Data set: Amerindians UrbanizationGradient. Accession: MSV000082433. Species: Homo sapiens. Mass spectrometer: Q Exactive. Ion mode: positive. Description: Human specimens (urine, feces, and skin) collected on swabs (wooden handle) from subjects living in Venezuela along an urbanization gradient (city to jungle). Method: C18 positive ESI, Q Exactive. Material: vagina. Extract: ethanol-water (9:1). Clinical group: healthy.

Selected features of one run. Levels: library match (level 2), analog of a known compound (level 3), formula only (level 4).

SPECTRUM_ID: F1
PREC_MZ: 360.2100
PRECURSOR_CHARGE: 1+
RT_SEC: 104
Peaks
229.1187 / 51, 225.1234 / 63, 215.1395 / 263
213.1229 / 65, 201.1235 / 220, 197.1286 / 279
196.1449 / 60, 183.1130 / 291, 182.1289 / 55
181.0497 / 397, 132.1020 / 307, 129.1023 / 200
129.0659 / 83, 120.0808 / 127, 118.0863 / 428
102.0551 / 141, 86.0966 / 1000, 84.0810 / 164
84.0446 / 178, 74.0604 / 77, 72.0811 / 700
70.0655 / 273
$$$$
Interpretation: Likely formula C16H29N3O6 ([M+H]+, ion C16H30N3O6+). (p = 0.96)

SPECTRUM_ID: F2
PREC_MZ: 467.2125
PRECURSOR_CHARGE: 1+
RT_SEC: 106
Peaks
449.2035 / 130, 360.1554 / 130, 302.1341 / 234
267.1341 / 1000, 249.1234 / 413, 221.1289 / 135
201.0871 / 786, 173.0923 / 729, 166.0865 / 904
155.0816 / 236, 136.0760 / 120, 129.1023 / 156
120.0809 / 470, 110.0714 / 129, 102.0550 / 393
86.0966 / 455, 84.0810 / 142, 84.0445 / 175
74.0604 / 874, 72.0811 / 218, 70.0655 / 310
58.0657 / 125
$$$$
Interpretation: Likely formula C21H30N4O8 ([M+H]+, ion C21H31N4O8+). Class: Polypeptides. (p = 1.00).
Ranked candidates for C21H30N4O8 [M+H]+: CC(N)C(=O)NC(CCC(=O)O)C(=O)NC(C(=O)NC(Cc1ccccc1)C(=O)O)C(C)O, p=46%; something else, p=54%

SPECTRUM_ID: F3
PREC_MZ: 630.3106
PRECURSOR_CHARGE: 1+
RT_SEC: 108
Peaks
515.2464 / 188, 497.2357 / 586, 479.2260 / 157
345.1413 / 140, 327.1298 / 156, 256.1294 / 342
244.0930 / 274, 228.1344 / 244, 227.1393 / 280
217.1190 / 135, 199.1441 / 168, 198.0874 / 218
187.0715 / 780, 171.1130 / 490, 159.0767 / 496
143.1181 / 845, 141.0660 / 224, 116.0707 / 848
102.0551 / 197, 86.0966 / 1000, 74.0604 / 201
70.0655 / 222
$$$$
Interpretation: Likely formula C26H43N7O11 ([M+H]+, ion C26H44N7O11+). (p = 0.99)

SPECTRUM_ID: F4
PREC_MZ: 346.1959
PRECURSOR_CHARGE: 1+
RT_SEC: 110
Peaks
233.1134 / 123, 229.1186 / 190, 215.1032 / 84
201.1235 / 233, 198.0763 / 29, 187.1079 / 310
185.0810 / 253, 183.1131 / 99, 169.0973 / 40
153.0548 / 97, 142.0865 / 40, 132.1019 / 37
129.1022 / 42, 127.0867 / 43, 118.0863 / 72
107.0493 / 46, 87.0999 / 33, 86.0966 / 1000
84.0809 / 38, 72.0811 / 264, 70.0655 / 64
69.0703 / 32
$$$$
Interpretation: Likely formula C15H27N3O6 ([M+H]+, ion C15H28N3O6+). Class: Polypeptides. (p = 0.97).
Ranked candidates for C15H27N3O6 [M+H]+: Ile-Asp-Val, CCC(C)C(N)C(=O)NC(CC(=O)O)C(=O)NC(C(=O)O)C(C)C, p=48%; Leu-Asp-Val, CC(C)CC(N)C(=O)NC(CC(=O)O)C(=O)NC(C(=O)O)C(C)C, p=17%; something else, p=35%

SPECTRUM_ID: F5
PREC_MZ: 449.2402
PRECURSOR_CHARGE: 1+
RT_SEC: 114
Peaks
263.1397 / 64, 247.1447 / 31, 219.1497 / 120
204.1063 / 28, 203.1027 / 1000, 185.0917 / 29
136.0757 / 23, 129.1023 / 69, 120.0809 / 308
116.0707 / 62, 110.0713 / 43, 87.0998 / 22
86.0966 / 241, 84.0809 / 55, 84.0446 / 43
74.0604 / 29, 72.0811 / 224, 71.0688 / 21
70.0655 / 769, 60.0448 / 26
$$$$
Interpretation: Likely formula C22H32N4O6 ([M+H]+, ion C22H33N4O6+). Class: Polypeptides. (p = 0.97).
Ranked candidates for C22H32N4O6 [M+H]+: CC(C)C(N)C(=O)NC(Cc1ccccc1)C(=O)N1CCCC1C(=O)NC(CO)C(=O)O (in silico), p=21%; something else, p=79%

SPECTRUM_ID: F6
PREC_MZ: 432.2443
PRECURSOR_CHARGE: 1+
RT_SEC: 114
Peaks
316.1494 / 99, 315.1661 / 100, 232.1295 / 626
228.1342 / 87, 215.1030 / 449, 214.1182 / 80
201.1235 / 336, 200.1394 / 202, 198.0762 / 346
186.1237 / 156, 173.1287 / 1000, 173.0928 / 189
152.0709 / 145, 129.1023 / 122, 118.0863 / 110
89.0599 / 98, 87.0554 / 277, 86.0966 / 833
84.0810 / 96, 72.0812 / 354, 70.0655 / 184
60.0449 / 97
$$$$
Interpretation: Likely formula C18H33N5O7 ([M+H]+, ion C18H34N5O7+). (p = 0.97).
Ranked candidates for C18H33N5O7 [M+H]+: CC(C)CC(NC(=O)C(N)CO)C(=O)NC(CC(N)=O)C(=O)NC(C(=O)O)C(C)C (in silico), p=9%; CCC(C)C(NC(=O)C(N)CO)C(=O)NC(CC(N)=O)C(=O)NC(C(=O)O)C(C)C (in silico), p=3%; something else, p=88%

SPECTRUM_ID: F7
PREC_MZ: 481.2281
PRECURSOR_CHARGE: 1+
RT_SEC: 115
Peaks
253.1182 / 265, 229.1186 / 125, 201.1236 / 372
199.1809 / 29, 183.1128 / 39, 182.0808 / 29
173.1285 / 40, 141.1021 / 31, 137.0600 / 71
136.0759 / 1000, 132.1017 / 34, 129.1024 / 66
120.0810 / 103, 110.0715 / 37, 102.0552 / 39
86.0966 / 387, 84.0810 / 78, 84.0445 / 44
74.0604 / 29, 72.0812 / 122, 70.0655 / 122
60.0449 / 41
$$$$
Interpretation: Ion formula C22H33N4O8+; adduct and structure open. Class: Polypeptides. (p = 1.00)

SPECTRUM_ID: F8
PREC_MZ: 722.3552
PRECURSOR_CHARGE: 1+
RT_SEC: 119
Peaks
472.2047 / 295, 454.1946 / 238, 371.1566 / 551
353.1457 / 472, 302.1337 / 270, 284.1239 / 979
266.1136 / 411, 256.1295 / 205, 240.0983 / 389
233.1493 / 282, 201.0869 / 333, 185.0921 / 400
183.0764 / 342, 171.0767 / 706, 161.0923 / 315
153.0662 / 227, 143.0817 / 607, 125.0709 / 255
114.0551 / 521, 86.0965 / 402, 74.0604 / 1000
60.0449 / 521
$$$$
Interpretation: Likely formula C29H51N7O14 ([M+H]+, ion C29H52N7O14+). Class: Carboxylic acids and derivatives. (p = 0.92)

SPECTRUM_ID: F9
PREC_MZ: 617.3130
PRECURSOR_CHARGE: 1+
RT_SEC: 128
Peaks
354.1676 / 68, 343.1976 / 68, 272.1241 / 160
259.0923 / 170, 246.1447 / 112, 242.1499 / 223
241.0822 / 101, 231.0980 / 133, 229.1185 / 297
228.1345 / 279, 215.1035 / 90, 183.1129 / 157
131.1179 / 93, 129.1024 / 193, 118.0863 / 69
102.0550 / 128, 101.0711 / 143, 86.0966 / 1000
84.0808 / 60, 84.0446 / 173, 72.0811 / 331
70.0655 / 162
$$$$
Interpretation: Likely formula C26H44N6O11 ([M+H]+, ion C26H45N6O11+). (p = 0.98)

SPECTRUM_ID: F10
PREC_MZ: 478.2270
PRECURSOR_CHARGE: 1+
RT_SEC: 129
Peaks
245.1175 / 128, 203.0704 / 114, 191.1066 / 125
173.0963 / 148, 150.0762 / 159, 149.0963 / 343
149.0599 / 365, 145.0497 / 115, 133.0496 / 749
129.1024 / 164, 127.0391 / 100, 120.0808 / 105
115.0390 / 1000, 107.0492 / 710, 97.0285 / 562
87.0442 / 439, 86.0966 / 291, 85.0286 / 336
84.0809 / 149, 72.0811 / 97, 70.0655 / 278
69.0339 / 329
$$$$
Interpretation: Ion formula C21H36NO11+; adduct and structure open. Class: Fatty Acyls. (p = 1.00)

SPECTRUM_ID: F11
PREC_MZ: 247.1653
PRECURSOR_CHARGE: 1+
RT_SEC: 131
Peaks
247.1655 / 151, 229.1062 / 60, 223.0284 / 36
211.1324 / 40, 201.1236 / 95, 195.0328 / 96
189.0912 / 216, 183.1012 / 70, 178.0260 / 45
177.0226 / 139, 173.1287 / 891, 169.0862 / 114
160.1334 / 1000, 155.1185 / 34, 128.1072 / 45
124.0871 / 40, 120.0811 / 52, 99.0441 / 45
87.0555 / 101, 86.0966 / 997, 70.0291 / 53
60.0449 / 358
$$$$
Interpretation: Level 3: related to the [M+H]+ ion of Ser-Ile, CCC(C)C(NC(=O)C(N)CO)C(=O)O, with +C2H4 (+28.0313 Da). Likely C11H22N2O4, observed as [M+H]+. The scaffold is a hypothesis.

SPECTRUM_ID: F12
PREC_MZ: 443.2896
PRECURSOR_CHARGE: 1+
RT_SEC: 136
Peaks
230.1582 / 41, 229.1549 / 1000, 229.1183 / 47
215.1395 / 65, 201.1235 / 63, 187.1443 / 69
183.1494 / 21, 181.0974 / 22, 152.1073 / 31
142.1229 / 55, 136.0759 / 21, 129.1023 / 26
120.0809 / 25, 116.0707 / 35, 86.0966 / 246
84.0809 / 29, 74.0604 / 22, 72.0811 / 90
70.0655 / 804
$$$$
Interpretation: Likely formula C21H38N4O6 ([M+H]+, ion C21H39N4O6+). (p = 0.97)

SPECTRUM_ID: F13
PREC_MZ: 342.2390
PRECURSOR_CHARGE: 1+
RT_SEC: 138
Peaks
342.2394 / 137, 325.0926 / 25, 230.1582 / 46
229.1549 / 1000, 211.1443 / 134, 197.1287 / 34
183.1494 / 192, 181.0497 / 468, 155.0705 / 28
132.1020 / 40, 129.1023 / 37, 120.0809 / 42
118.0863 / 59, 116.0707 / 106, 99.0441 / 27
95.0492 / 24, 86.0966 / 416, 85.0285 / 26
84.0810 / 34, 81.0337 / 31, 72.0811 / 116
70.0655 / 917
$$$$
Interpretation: diprotin A, CCC(C)C(N)C(=O)N1CCCC1C(=O)NC(C(=O)O)C(C)CC or a close isomer (C17H31N3O4, [M+H]+). Class: Carboxylic acids and derivatives. (p = 0.94).
Ranked candidates for C17H31N3O4 [M+H]+: diprotin A, CCC(C)C(N)C(=O)N1CCCC1C(=O)NC(C(=O)O)C(C)CC, p=14%; Leu-Pro-Ile, CCC(C)C(NC(=O)C1CCCN1C(=O)C(N)CC(C)C)C(=O)O, p=4%; Ile-Pro-Leu, CCC(C)C(N)C(=O)N1CCCC1C(=O)NC(CC(C)C)C(=O)O, p=4%; something else, p=78%

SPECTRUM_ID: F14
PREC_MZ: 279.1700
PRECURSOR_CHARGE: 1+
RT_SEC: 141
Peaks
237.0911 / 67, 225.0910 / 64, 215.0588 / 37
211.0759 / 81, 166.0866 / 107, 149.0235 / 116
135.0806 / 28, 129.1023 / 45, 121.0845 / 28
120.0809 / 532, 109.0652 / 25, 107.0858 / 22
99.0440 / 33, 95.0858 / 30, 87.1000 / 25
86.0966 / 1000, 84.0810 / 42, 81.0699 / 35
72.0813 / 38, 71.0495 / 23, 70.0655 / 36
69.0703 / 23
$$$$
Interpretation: Level 3: C15H22N2O3 | [M+H]+ | H-Leu-Phe-OH or isomer | CC(C)CC(N)C(=O)NC(Cc1ccccc1)C(=O)O

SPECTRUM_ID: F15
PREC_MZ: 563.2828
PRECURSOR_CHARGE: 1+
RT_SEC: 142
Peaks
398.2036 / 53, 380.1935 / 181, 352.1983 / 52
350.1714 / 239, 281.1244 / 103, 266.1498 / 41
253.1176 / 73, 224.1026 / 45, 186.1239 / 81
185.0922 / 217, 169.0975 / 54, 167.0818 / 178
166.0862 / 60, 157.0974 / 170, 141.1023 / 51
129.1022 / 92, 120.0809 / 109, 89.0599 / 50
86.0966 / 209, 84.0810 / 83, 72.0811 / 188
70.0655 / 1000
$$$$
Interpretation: Likely formula C26H38N6O8 ([M+H]+, ion C26H39N6O8+). (p = 0.96)

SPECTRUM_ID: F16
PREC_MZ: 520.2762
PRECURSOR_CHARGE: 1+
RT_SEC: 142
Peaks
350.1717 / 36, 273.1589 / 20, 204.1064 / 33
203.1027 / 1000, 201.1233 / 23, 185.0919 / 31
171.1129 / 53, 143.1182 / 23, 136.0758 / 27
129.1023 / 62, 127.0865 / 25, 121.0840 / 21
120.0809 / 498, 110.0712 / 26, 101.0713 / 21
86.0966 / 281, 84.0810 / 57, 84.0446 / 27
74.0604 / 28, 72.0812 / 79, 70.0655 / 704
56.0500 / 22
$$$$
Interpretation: Likely formula C25H37N5O7 ([M+H]+, ion C25H38N5O7+). Class: Polypeptides. (p = 0.97).
Ranked candidates for C25H37N5O7 [M+H]+: CC(N)C(=O)NC(C(=O)NC(Cc1ccccc1)C(=O)N1CCCC1C(=O)NC(CO)C(=O)O)C(C)C (in silico), p=14%; something else, p=86%

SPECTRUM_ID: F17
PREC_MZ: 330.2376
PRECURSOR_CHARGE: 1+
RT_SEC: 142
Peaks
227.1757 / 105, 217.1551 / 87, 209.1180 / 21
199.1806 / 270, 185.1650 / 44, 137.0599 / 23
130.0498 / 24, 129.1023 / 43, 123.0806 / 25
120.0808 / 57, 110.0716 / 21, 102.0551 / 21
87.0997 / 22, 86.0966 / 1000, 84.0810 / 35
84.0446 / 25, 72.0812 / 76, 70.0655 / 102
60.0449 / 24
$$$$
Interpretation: Likely formula C16H31N3O4 ([M+H]+, ion C16H32N3O4+). (p = 0.94)

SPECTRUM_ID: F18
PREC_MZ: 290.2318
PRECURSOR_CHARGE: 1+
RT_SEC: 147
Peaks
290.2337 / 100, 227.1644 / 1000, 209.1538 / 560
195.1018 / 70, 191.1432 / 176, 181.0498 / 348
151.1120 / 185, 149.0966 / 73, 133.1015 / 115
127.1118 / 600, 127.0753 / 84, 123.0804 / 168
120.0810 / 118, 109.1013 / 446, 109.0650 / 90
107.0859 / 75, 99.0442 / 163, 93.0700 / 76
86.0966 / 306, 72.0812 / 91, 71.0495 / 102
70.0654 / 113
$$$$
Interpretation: Ion formula C15H32NO4+; adduct and structure open. (p = 0.96)

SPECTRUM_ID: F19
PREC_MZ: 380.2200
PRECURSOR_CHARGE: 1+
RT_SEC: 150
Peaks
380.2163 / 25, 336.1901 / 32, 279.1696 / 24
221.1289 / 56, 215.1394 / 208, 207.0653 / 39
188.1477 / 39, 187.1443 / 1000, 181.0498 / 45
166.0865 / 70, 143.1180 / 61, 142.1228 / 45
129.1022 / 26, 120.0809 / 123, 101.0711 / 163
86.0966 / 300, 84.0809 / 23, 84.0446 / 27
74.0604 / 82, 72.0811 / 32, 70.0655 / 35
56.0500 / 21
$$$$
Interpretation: Likely formula C19H29N3O5 ([M+H]+, ion C19H30N3O5+). Class: Polypeptides. (p = 0.99).
Ranked candidates for C19H29N3O5 [M+H]+: Thr-Ile-Phe, CCC(C)C(NC(=O)C(N)C(C)O)C(=O)NC(Cc1ccccc1)C(=O)O, p=44%; Thr-Leu-Phe, CC(C)CC(NC(=O)C(N)C(C)O)C(=O)NC(Cc1ccccc1)C(=O)O, p=7%; something else, p=49%

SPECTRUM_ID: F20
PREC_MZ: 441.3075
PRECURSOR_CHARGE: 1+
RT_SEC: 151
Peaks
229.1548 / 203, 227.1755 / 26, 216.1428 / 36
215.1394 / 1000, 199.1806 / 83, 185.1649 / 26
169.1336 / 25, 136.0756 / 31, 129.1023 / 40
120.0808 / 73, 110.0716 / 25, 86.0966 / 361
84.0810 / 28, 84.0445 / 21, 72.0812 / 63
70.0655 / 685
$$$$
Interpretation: Likely formula C22H40N4O5 ([M+H]+, ion C22H41N4O5+). Class: Polypeptides. (p = 1.00).
Ranked candidates for C22H40N4O5 [M+H]+: CCC(C)C(NC(=O)C(N)CC(C)C)C(=O)N1CCCC1C(=O)NC(C(=O)O)C(C)C (in silico), p=4%; CC(C)CC(N)C(=O)NC(CC(C)C)C(=O)N1CCCC1C(=O)NC(C(=O)O)C(C)C (in silico), p=3%; CCC(C)C(N)C(=O)NC(C(=O)N1CCCC1C(=O)NC(C(=O)O)C(C)C)C(C)CC (in silico), p=3%; something else, p=90%

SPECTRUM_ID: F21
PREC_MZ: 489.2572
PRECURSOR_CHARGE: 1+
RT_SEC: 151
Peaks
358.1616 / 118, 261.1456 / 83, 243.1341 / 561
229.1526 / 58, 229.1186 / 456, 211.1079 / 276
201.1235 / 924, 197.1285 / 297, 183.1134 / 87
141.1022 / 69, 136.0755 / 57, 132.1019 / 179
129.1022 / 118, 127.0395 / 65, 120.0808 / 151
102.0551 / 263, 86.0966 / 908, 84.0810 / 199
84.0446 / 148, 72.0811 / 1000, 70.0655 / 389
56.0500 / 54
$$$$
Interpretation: Likely formula C21H36N4O9 ([M+H]+, ion C21H37N4O9+). (p = 0.98).
Ranked candidates for C21H36N4O9 [M+H]+: CC(C)CC(NC(=O)C(CCC(=O)O)NC(=O)C(CCC(=O)O)NC(=O)C(N)C(C)C)C(=O)O (in silico), p=9%; CCC(C)C(NC(=O)C(CCC(=O)O)NC(=O)C(CCC(=O)O)NC(=O)C(N)C(C)C)C(=O)O (in silico), p=3%; something else, p=88%

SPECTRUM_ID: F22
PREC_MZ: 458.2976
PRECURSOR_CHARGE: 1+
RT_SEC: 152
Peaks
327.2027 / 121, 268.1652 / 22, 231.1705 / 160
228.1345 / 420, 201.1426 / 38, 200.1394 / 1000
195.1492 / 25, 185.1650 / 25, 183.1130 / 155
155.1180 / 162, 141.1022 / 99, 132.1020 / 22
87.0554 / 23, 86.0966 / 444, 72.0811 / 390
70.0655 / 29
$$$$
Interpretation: Likely formula C21H39N5O6 ([M+H]+, ion C21H40N5O6+). (p = 0.96)

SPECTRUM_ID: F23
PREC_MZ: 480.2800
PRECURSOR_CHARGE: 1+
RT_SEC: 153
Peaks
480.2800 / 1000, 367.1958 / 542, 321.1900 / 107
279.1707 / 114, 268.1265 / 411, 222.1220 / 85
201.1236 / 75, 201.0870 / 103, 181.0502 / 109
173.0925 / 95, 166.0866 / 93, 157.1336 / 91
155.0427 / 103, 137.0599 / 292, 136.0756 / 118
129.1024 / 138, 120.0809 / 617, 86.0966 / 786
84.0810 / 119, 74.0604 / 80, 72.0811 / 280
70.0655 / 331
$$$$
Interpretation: Likely formula C21H39N5O6 ([M+Na]+, ion C21H39N5NaO6+). Another ion of the same compound would help confirm this. (p = 0.90)

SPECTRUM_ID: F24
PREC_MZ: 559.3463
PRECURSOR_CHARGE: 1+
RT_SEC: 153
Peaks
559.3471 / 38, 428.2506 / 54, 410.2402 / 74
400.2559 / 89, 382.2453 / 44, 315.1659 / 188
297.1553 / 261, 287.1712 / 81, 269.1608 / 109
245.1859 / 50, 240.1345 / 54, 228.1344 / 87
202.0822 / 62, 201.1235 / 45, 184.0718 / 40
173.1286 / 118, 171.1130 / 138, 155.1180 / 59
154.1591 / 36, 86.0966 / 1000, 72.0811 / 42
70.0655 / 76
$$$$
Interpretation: Likely formula C25H46N6O8 ([M+H]+, ion C25H47N6O8+). Class: Carboxylic acids and derivatives. (p = 0.99)

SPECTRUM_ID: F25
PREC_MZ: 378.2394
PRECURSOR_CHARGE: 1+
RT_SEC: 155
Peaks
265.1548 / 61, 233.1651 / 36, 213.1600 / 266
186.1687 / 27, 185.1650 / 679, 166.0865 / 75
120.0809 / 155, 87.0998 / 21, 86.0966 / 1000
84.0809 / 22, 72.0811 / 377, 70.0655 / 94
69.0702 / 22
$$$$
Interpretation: Likely formula C20H31N3O4 ([M+H]+, ion C20H32N3O4+). Class: Polypeptides. (p = 1.00).
Ranked candidates for C20H31N3O4 [M+H]+: Ile-Val-Phe, CCC(C)C(N)C(=O)NC(C(=O)NC(Cc1ccccc1)C(=O)O)C(C)C, p=44%; Leu-Val-Phe, CC(C)CC(N)C(=O)NC(C(=O)NC(Cc1ccccc1)C(=O)O)C(C)C, p=4%; Val-Ile-Phe, CCC(C)C(NC(=O)C(N)C(C)C)C(=O)NC(Cc1ccccc1)C(=O)O, p=3%; something else, p=49%
